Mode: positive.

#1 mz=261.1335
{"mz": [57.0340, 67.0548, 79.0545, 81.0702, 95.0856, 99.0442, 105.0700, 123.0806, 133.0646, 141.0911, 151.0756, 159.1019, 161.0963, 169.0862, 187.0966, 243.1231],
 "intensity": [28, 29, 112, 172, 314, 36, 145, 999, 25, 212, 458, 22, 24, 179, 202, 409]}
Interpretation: C12H21O6+; most likely C12H20O6 as [M+H]+. No structure assigned. Observed at 2.3 min.
Fragment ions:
  79.0545 C6H7+
  81.0702 C6H9+
  95.0856 C7H11+
  105.0700 C8H9+
  141.0911 C8H13O2+
  151.0756 C9H11O2+
  169.0862 C9H13O3+ (loss of C3H8O3)
  187.0966 C9H15O4+ (loss of C3H6O2)
  243.1231 C12H19O5+ (loss of H2O)

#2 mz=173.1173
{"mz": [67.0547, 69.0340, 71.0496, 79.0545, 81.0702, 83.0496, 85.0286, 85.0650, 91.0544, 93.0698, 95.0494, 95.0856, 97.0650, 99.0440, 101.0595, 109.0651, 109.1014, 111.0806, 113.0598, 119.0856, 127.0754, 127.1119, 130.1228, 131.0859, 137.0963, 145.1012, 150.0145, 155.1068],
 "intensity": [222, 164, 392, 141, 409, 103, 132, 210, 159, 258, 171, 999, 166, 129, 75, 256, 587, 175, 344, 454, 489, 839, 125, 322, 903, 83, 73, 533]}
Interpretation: C9H17O3+; most likely C9H16O3 as [M+H]+. No structure assigned. Observed at 2.3 min.
Fragment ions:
  67.0547 C5H7+
  69.0340 C4H5O+
  71.0496 C4H7O+
  79.0545 C6H7+ (loss of C3H10O3)
  81.0702 C6H9+ (loss of C3H8O3)
  83.0496 C5H7O+ (loss of C4H10O2)
  85.0286 C4H5O2+ (loss of C5H12O)
  85.0650 C5H9O+ (loss of C4H8O2)
  91.0544 C7H7+ (loss of C2H10O3)
  93.0698 C7H9+ (loss of C2H8O3)
  95.0494 C6H7O+ (loss of C3H10O2)
  95.0856 C7H11+ (loss of C2H6O3)
  97.0650 C6H9O+ (loss of C3H8O2)
  99.0440 C5H7O2+ (loss of C4H10O)
  101.0595 C5H9O2+ (loss of C4H8O)
  109.0651 C7H9O+ (loss of C2H8O2)
  109.1014 C8H13+ (loss of CH2O2 + H2O)
  111.0806 C7H11O+ (loss of C2H6O2)
  113.0598 C6H9O2+ (loss of C3H8O)
  119.0856 C9H11+ (loss of 3 H2O)
  127.0754 C7H11O2+ (loss of C2H6O)
  127.1119 C8H15O+ (loss of CH2O2)
  137.0963 C9H13O+ (loss of 2 H2O)
  155.1068 C9H15O2+ (loss of H2O)

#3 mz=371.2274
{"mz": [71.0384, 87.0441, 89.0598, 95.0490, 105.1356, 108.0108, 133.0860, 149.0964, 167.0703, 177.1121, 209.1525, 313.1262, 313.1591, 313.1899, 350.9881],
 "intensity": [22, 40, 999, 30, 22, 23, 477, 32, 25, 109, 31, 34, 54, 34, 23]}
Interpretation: [M+H]+ of C16H34O9: Octaethylene glycol, OCCOCCOCCOCCOCCOCCOCCOCCO. Class: Organooxygen compounds. Observed at 2.3 min.
Possible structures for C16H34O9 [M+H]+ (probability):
  Octaethylene glycol, OCCOCCOCCOCCOCCOCCOCCOCCO, p=0.90
  something else, p=0.10
Fragment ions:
  89.0598 C4H9O2+ from *CCOCCO
  133.0860 C6H13O3+ from *CCOCCOCCO
  177.1121 C8H17O4+ from *CCOCCOCCOCCO

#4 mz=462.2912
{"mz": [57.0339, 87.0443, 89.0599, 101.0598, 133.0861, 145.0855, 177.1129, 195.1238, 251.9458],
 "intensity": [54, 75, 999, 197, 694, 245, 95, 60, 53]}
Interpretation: C19H44NO11+; most likely C19H40O11 as [M+NH4]+. No structure assigned. Class: Glycerolipids. Observed at 2.3 min.
Possible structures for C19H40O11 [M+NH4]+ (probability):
  OCCOCCOCCOCCOCC(O)COCCOCCOCCOCCO (in silico), p=0.06
  OCCOCCOCCOCCOCCOCC(O)COCCOCCOCCO (in silico), p=0.05
  something else, p=0.89
Fragment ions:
  57.0339 C3H5O+
  87.0443 C4H7O2+
  89.0599 C4H9O2+
  101.0598 C5H9O2+
  133.0861 C6H13O3+
  145.0855 C7H13O3+
  177.1129 C8H17O4+
  195.1238 C8H19O5+

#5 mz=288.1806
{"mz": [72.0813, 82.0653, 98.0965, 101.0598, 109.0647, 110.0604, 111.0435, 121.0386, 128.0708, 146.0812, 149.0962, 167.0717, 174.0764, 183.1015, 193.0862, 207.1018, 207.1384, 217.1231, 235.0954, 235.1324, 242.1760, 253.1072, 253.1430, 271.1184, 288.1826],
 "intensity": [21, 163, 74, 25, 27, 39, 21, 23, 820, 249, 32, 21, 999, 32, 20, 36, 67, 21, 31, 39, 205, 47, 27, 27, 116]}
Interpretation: C14H26NO5+; most likely C14H25NO5 as [M+H]+. No structure assigned. Class: Carboxylic acids and derivatives. Observed at 2.4 min.
Fragment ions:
  82.0653 C5H8N+
  98.0965 C6H12N+
  128.0708 C6H10NO2+
  146.0812 C6H12NO3+
  174.0764 C7H12NO4+
  207.1384 C13H19O2+ (loss of CH7NO3)
  242.1760 C13H24NO3+ (loss of CH2O2)
  288.1826 C14H26NO5+ precursor

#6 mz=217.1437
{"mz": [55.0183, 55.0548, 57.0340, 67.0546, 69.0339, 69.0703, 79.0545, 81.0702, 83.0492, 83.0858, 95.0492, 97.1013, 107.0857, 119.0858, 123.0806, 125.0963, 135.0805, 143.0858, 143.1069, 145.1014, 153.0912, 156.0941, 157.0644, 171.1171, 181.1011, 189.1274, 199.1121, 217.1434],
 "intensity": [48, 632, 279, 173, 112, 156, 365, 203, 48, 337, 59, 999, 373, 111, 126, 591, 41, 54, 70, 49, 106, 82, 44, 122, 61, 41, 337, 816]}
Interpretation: Ion formula C11H21O4+; adduct and structure open. Observed at 2.4 min.
Fragment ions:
  55.0183 C3H3O+
  55.0548 C4H7+
  57.0340 C3H5O+
  67.0546 C5H7+
  69.0339 C4H5O+
  69.0703 C5H9+
  79.0545 C6H7+
  81.0702 C6H9+
  83.0492 C5H7O+
  83.0858 C6H11+
  95.0492 C6H7O+
  97.1013 C7H13+
  107.0857 C8H11+
  119.0858 C9H11+ (loss of C2H10O4)
  125.0963 C8H13O+ (loss of C3H8O3)
  135.0805 C9H11O+ (loss of C2H10O3)
  143.1069 C8H15O2+ (loss of C3H6O2)
  145.1014 C11H13+ (loss of H8O4)
  153.0912 C9H13O2+ (loss of C2H8O2)
  217.1434 C11H21O4+ precursor

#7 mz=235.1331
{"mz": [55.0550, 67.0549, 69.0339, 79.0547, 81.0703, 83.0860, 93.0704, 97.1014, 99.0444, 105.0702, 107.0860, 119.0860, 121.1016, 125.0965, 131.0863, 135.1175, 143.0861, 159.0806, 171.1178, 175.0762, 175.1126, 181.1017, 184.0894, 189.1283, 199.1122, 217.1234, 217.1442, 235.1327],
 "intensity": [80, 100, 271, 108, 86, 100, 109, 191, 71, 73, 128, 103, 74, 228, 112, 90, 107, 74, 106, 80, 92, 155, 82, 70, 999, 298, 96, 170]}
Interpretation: Ion formula C14H19O3+; adduct and structure open. Observed at 2.4 min.
Fragment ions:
  55.0550 C4H7+
  67.0549 C5H7+
  69.0339 C4H5O+
  79.0547 C6H7+
  81.0703 C6H9+
  83.0860 C6H11+
  93.0704 C7H9+
  97.1014 C7H13+
  99.0444 C5H7O2+
  105.0702 C8H9+
  107.0860 C8H11+
  119.0860 C9H11+
  121.1016 C9H13+
  125.0965 C8H13O+
  131.0863 C10H11+
  135.1175 C10H15+
  143.0861 C11H11+ (loss of C3H8O3)
  159.0806 C11H11O+ (loss of C3H8O2)
  171.1178 C13H15+ (loss of CH2O2 + H2O)
  175.0762 C11H11O2+ (loss of C3H8O)
  175.1126 C12H15O+ (loss of C2H4O2)
  181.1017 C14H13+ (loss of 3 H2O)
  189.1283 C13H17O+ (loss of CH2O2)
  199.1122 C14H15O+ (loss of 2 H2O)
  217.1234 C14H17O2+ (loss of H2O)
  235.1327 C14H19O3+ precursor

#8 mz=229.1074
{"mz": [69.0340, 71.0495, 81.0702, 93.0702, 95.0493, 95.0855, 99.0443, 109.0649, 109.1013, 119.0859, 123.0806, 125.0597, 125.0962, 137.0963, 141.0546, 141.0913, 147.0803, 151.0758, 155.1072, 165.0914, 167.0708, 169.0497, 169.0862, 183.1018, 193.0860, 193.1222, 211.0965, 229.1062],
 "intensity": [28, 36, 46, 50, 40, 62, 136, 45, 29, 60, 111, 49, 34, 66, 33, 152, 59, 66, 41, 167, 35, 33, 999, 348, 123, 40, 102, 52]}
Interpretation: C11H17O5+; most likely C11H16O5 as [M+H]+. No structure assigned. Observed at 2.5 min.
Fragment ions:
  81.0702 C6H9+
  93.0702 C7H9+
  95.0493 C6H7O+
  95.0855 C7H11+
  99.0443 C5H7O2+
  109.0649 C7H9O+
  119.0859 C9H11+
  125.0597 C7H9O2+
  137.0963 C9H13O+ (loss of C2H4O4)
  141.0913 C8H13O2+ (loss of C3H4O3)
  147.0803 C10H11O+ (loss of CH6O4)
  151.0758 C9H11O2+ (loss of C2H6O3)
  155.1072 C9H15O2+ (loss of C2H2O3)
  165.0914 C10H13O2+ (loss of CH2O2 + H2O)
  169.0862 C9H13O3+ (loss of C2H4O2)
  183.1018 C10H15O3+ (loss of CH2O2)
  193.0860 C11H13O3+ (loss of 2 H2O)
  211.0965 C11H15O4+ (loss of H2O)
  229.1062 C11H17O5+ precursor

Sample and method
Sample origin: Homo sapiens
Instrument: Q Exactive
Sample: material: skin swab
Study: Pharm vs Control Skin study
MassIVE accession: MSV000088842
